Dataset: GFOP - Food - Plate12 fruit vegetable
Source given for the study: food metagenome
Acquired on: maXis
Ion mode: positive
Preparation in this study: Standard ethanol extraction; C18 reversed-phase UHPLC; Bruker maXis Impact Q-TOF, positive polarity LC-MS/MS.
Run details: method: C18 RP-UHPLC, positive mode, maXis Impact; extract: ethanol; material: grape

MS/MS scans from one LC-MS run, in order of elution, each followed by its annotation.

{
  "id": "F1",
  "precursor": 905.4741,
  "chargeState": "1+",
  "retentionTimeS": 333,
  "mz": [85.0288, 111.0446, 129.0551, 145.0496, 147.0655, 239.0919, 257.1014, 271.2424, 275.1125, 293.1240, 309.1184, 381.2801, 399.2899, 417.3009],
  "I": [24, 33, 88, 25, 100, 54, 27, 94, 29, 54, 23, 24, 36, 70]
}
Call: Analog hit: Capsianoside ii | C=CC(C)(CCC=C(C)CCC=C(C)CCC=C(C)COC1OC(C)C(O)C(OC2OC(COC3OC(C)C(O)C(O)C3O)C(O)C(O)C2O)C1O)OC1OC(CO)C(O)C(O)C1OC1OC(CO)C(O)C(O)C1O | [M+H-H2O]+ | delta -162.0528 | -C6H10O5. Ion formula C44H73O19+. Treat the relationship as a lead only.
Annotated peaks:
85.0288 = C4H5O2+
111.0446 = C6H7O2+
129.0551 = C6H9O3+
145.0496 = C6H9O4+
147.0655 = C6H11O4+
239.0919 = C12H15O5+
257.1014 = C12H17O6+
271.2424 = C20H31+
275.1125 = C12H19O7+
293.1240 = C12H21O8+
309.1184 = C12H21O9+
399.2899 = C26H39O3+
417.3009 = C26H41O4+

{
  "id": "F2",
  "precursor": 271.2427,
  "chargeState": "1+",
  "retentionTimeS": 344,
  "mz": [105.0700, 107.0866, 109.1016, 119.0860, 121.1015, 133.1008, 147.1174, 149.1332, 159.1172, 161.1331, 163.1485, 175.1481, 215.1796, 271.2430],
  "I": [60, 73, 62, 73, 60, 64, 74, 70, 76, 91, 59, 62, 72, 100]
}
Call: Composition C20H31+; not identified further. Confidence 1.00.
Annotated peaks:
105.0700 = C8H9+
107.0866 = C8H11+
109.1016 = C8H13+
119.0860 = C9H11+
121.1015 = C9H13+
133.1008 = C10H13+
147.1174 = C11H15+
149.1332 = C11H17+
159.1172 = C12H15+
161.1331 = C12H17+
163.1485 = C12H19+
175.1481 = C13H19+ (C7H12 lost)
215.1796 = C16H23+ (C4H8 lost)
271.2430 = precursor

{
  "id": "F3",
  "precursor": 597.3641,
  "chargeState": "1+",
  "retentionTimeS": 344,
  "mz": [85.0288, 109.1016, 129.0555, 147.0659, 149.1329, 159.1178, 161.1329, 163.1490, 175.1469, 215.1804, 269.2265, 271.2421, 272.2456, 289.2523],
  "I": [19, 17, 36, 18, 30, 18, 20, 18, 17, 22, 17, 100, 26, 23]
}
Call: Composition C32H53O10+; not identified further. Confidence 1.00.
Annotated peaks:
85.0288 = C4H5O2+
109.1016 = C8H13+
129.0555 = C6H9O3+
147.0659 = C6H11O4+
149.1329 = C11H17+
159.1178 = C12H15+
161.1329 = C12H17+
163.1490 = C12H19+
215.1804 = C16H23+
269.2265 = C20H29+
271.2421 = C20H31+
289.2523 = C20H33O+

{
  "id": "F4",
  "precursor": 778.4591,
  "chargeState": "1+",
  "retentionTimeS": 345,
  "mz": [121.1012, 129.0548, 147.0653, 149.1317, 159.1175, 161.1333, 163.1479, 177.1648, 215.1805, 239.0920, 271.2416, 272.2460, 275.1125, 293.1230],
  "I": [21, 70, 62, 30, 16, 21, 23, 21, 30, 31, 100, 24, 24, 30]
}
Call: Likely formula C38H64O15 ([M+NH4]+, ion C38H68NO15+). Likely class: Prenol lipids. Confidence 0.99.
Annotated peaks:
121.1012 = C9H13+
129.0548 = C6H9O3+
147.0653 = C6H11O4+
159.1175 = C12H15+
161.1333 = C12H17+
163.1479 = C12H19+
177.1648 = C13H21+
215.1805 = C16H23+
239.0920 = C12H15O5+
271.2416 = C20H31+
275.1125 = C12H19O7+
293.1230 = C12H21O8+

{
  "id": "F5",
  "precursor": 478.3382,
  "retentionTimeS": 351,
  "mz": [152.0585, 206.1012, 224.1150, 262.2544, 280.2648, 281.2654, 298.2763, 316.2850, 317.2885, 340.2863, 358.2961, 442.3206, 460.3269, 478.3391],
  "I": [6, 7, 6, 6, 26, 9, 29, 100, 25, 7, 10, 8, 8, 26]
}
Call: No confident match or formula.

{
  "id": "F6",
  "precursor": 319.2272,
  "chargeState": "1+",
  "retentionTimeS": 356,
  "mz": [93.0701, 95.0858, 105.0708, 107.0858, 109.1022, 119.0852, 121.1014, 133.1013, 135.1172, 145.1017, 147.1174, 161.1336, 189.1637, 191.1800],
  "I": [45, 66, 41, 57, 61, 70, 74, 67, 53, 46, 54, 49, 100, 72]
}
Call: Composition C20H31O3+; not identified further. Confidence 1.00.
Annotated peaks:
93.0701 = C7H9+
95.0858 = C7H11+
105.0708 = C8H9+
107.0858 = C8H11+
109.1022 = C8H13+
119.0852 = C9H11+
121.1014 = C9H13+
133.1013 = C10H13+
135.1172 = C10H15+
145.1017 = C11H13+
147.1174 = C11H15+
161.1336 = C12H17+
189.1637 = C14H21+
191.1800 = C14H23+

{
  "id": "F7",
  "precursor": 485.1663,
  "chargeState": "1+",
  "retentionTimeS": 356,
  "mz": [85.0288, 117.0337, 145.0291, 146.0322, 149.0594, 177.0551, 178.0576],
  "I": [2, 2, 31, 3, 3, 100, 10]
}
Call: Composition C22H29O12+; not identified further. Confidence 0.99.
Annotated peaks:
145.0291 = C9H5O2+
177.0551 = C10H9O3+

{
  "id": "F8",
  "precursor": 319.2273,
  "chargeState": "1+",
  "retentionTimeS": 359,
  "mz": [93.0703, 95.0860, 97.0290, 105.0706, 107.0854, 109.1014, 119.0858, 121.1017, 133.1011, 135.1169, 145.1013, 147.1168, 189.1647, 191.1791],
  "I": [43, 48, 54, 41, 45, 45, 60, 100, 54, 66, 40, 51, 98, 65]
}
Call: Composition C20H31O3+; not identified further. Confidence 1.00.
Annotated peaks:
93.0703 = C7H9+
95.0860 = C7H11+
97.0290 = C5H5O2+
105.0706 = C8H9+
107.0854 = C8H11+
109.1014 = C8H13+
119.0858 = C9H11+
121.1017 = C9H13+
133.1011 = C10H13+
135.1169 = C10H15+
145.1013 = C11H13+
147.1168 = C11H15+
189.1647 = C14H21+
191.1791 = C14H23+

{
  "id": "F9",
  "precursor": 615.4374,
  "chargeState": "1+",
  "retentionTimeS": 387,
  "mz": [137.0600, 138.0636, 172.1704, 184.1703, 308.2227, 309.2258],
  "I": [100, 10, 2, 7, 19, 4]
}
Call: Composition C36H59N2O6+; not identified further. Likely class: Phenols. Confidence 1.00.
Annotated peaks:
137.0600 = C8H9O2+
184.1703 = C11H22NO+
308.2227 = C18H30NO3+
Chance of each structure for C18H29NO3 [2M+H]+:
Dihydrocapsaicin, COc1cc(CNC(=O)CCCCCCC(C)C)ccc1O (0.30)
n-vanillyldecanamide, CCCCCCCCCC(=O)NCc1ccc(O)c(OC)c1 (0.21)
N-[(4-hydroxy-3-methoxyphenyl)methyl]-7-methylnonanamide, CCC(C)CCCCCC(=O)NCc1ccc(O)c(OC)c1 (0.06)
something else (0.43)

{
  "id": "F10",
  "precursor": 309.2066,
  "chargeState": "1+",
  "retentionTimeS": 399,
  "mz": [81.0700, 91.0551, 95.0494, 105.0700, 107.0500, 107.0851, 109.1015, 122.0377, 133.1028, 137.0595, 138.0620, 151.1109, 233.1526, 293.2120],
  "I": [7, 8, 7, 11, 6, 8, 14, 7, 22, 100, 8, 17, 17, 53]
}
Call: Likely formula C18H28O4 ([M+H]+, ion C18H29O4+). Confidence 0.91.
Annotated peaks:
81.0700 = C6H9+
91.0551 = C7H7+
95.0494 = C6H7O+
105.0700 = C8H9+
107.0500 = C7H7O+
107.0851 = C8H11+
109.1015 = C8H13+
137.0595 = C8H9O2+

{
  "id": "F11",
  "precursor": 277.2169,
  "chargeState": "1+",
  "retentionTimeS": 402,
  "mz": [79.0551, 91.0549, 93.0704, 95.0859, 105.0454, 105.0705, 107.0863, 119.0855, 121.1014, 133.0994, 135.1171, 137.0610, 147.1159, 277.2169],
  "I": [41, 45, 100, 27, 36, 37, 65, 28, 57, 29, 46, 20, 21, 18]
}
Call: Composition C18H29O2+; not identified further. Confidence 1.00.
Annotated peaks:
79.0551 = C6H7+
91.0549 = C7H7+
93.0704 = C7H9+
95.0859 = C7H11+
105.0705 = C8H9+
107.0863 = C8H11+
119.0855 = C9H11+
121.1014 = C9H13+
135.1171 = C10H15+
137.0610 = C8H9O2+
277.2169 = precursor

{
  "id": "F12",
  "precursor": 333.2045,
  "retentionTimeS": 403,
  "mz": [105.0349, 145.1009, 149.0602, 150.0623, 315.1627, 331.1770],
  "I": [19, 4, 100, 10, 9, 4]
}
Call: Not annotated.

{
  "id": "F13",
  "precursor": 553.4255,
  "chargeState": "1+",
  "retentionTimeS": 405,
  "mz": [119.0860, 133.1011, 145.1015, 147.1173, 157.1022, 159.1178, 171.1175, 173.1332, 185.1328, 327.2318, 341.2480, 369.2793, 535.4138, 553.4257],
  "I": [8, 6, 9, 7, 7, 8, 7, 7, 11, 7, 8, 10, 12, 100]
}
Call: Best ion formula, uncertain: C36H57O4+. Confidence 0.69.
Annotated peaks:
119.0860 = C9H11+
133.1011 = C10H13+
145.1015 = C11H13+
147.1173 = C11H15+
157.1022 = C12H13+
159.1178 = C12H15+
171.1175 = C13H15+
173.1332 = C13H17+
185.1328 = C14H17+
327.2318 = C22H31O2+
341.2480 = C23H33O2+
369.2793 = C25H37O2+
535.4138 = C36H55O3+ (H2O lost)
553.4257 = precursor

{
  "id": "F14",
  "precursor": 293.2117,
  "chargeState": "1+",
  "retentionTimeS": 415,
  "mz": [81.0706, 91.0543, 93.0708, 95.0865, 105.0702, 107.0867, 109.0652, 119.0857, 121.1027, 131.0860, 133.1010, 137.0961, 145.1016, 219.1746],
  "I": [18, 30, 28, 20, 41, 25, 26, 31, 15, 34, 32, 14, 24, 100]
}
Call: Composition C18H29O3+; not identified further. Confidence 1.00.
Annotated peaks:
81.0706 = C6H9+
91.0543 = C7H7+
93.0708 = C7H9+
95.0865 = C7H11+
105.0702 = C8H9+
107.0867 = C8H11+
109.0652 = C7H9O+
119.0857 = C9H11+
131.0860 = C10H11+
133.1010 = C10H13+
137.0961 = C9H13O+
145.1016 = C11H13+
219.1746 = C15H23O+ (C3H6O2 lost)

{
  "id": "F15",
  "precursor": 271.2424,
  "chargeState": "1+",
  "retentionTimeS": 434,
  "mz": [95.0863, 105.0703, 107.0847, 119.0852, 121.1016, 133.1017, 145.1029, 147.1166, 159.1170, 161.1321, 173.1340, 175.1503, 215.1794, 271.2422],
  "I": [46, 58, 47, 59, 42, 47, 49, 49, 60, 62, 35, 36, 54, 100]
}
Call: Composition C20H31+; not identified further. Confidence 1.00.
Annotated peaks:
95.0863 = C7H11+
105.0703 = C8H9+
119.0852 = C9H11+
121.1016 = C9H13+
133.1017 = C10H13+
147.1166 = C11H15+
159.1170 = C12H15+
161.1321 = C12H17+
215.1794 = C16H23+ (C4H8 lost)
271.2422 = precursor

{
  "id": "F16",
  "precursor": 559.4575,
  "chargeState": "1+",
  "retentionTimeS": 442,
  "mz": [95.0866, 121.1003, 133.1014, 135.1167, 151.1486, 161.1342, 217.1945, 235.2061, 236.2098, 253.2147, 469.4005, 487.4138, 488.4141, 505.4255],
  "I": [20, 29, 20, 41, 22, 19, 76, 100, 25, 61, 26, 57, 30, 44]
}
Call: Likely formula C32H62O7 ([M+H]+, ion C32H63O7+). Confidence 0.94.
Annotated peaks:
95.0866 = C7H11+
133.1014 = C10H13+
135.1167 = C10H15+
151.1486 = C11H19+
217.1945 = C16H25+
235.2061 = C16H27O+
487.4138 = C32H55O3+ (H8O4 lost)
505.4255 = C32H57O4+ (3 H2O lost)
Chance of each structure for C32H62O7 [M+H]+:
O=C(O)CCCCCCCCC(O)CCCCCCOC(=O)CCCCCCCCC(O)CCCCCCO (0.17)
O=C(O)CCCCCCCCC(CCCCCCO)OC(=O)CCCCCCCCC(O)CCCCCCO (0.06)
something else (0.77)

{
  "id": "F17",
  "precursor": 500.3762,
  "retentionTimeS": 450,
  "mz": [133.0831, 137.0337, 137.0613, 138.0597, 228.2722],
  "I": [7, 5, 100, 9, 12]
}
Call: Unassigned.

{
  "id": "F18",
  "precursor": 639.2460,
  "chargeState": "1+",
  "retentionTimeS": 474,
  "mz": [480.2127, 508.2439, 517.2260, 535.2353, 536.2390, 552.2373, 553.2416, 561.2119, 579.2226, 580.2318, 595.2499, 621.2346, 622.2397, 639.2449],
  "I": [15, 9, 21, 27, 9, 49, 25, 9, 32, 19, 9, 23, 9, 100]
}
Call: Likely formula C35H34N4O8 ([M+H]+, ion C35H35N4O8+). Likely class: Tetrapyrroles and derivatives. Confidence 0.96.
Annotated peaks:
480.2127 = C26H30N3O6+
561.2119 = C30H31N3O8+•
580.2318 = C33H32N4O6+•
621.2346 = C35H33N4O7+ (H2O lost)
639.2449 = precursor

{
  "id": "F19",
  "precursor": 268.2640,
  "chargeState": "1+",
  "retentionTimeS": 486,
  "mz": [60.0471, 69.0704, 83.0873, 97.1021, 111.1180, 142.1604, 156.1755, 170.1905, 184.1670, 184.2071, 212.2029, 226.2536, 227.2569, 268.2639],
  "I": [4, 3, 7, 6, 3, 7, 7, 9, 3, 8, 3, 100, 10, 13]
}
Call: Composition C17H34NO+; not identified further. Confidence 0.98.
Annotated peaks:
97.1021 = C7H13+
156.1755 = C10H22N+
170.1905 = C11H24N+ (C6H10O lost)
184.2071 = C12H26N+ (C5H8O lost)
226.2536 = C15H32N+ (C2H2O lost)
268.2639 = precursor
Chance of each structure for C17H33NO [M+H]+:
CCCCC=CCCCCCCCCCNC(C)=O (in silico) (0.10)
something else (0.90)

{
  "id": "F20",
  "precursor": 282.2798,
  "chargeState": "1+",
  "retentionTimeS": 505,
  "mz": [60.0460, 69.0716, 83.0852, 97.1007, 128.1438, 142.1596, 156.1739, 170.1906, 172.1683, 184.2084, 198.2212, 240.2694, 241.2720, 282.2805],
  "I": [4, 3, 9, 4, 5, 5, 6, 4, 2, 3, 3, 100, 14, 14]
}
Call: Composition C18H36NO+; not identified further. Confidence 1.00.
Annotated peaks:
83.0852 = C6H11+
97.1007 = C7H13+
128.1438 = C8H18N+
142.1596 = C9H20N+
240.2694 = C16H34N+ (C2H2O lost)
282.2805 = precursor
Chance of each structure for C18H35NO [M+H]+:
CCCCCCC=CCCCCCCCCNC(C)=O (in silico) (0.16)
something else (0.84)

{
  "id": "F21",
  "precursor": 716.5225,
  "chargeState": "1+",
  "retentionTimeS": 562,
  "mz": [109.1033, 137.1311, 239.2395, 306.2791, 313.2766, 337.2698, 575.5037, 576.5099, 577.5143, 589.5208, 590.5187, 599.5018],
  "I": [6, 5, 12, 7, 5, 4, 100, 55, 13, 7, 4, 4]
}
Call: Lipid: PE 34:2 (C39H74NO8P, [M+H]+).
Annotated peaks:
306.2791 = C20H36NO+
575.5037 = C37H67O4+
589.5208 = C38H69O4+

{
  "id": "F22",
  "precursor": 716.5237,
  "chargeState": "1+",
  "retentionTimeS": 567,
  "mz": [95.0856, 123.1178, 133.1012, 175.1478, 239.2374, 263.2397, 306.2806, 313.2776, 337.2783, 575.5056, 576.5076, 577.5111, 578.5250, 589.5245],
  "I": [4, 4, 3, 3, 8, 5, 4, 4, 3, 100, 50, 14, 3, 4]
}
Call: phosphatidylethanolamine; PE 34:2; C39H74NO8P; [M+H]+.
Annotated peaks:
95.0856 = C7H11+
123.1178 = C9H15+
239.2374 = C16H31O+
575.5056 = C37H67O4+

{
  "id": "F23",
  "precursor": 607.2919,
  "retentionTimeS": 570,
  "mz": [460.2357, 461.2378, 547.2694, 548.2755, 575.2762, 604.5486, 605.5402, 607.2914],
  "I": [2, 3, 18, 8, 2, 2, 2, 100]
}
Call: Unknown.

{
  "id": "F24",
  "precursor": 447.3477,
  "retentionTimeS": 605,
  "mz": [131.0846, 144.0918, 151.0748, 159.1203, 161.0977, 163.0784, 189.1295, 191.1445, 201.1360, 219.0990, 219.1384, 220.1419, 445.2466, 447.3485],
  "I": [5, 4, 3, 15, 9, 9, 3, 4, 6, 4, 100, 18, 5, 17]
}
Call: Not annotated.

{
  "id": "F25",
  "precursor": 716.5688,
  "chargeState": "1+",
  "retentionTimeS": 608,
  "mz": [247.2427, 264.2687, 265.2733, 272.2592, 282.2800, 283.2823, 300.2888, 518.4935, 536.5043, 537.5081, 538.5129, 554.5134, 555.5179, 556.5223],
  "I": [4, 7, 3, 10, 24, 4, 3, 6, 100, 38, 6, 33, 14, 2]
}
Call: Likely formula C40H77NO9 ([M+H]+, ion C40H78NO9+). Confidence 0.99.
Annotated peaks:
247.2427 = C18H31+
264.2687 = C18H34N+
272.2592 = C16H34NO2+
282.2800 = C18H36NO+
518.4935 = C34H64NO2+
536.5043 = C34H66NO3+
554.5134 = C34H68NO4+

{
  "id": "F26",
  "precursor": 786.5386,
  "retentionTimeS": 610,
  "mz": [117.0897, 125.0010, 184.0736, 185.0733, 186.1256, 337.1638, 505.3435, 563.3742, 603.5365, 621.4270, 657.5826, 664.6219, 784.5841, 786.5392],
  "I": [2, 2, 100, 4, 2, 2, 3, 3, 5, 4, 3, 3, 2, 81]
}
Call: No annotation.

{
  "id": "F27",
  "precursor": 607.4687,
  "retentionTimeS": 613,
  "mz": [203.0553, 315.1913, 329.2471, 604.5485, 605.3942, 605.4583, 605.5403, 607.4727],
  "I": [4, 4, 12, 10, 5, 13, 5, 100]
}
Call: Unassigned.

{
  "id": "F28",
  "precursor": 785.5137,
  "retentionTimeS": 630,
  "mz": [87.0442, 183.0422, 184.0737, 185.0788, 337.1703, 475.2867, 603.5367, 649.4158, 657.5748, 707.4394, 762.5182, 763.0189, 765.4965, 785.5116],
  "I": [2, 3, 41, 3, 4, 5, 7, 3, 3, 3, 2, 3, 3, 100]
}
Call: Unknown.

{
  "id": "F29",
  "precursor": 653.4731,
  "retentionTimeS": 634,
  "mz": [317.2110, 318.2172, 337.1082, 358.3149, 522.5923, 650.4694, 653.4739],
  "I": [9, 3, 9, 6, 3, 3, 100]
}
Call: No confident match or formula.

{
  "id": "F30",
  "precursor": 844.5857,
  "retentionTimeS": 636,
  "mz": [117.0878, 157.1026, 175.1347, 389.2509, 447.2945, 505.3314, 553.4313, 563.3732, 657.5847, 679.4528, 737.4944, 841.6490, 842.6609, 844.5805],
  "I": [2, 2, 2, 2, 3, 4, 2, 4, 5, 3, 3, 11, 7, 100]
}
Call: Unknown.

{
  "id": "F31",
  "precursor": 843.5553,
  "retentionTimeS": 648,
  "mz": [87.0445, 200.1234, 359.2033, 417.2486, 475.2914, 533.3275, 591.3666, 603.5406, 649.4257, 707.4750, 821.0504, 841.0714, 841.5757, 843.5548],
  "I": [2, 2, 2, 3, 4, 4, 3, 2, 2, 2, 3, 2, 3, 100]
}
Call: Unassigned.

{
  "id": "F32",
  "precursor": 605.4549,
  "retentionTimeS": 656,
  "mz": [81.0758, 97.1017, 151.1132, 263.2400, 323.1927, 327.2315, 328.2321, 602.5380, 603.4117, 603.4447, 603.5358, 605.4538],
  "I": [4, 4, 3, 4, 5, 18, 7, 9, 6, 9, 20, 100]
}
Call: Unassigned.

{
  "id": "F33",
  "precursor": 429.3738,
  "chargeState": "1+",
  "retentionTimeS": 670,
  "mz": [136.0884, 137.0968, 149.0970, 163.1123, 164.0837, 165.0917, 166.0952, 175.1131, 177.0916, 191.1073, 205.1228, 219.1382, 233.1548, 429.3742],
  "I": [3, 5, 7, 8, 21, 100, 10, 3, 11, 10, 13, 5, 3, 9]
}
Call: Composition C29H49O2+; not identified further. Likely class: Prenol lipids. Confidence 0.99.
Annotated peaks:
137.0968 = C9H13O+
149.0970 = C10H13O+
163.1123 = C11H15O+
164.0837 = C10H12O2+•
165.0917 = C10H13O2+
177.0916 = C11H13O2+
191.1073 = C12H15O2+
205.1228 = C13H17O2+
219.1382 = C14H19O2+
429.3742 = precursor
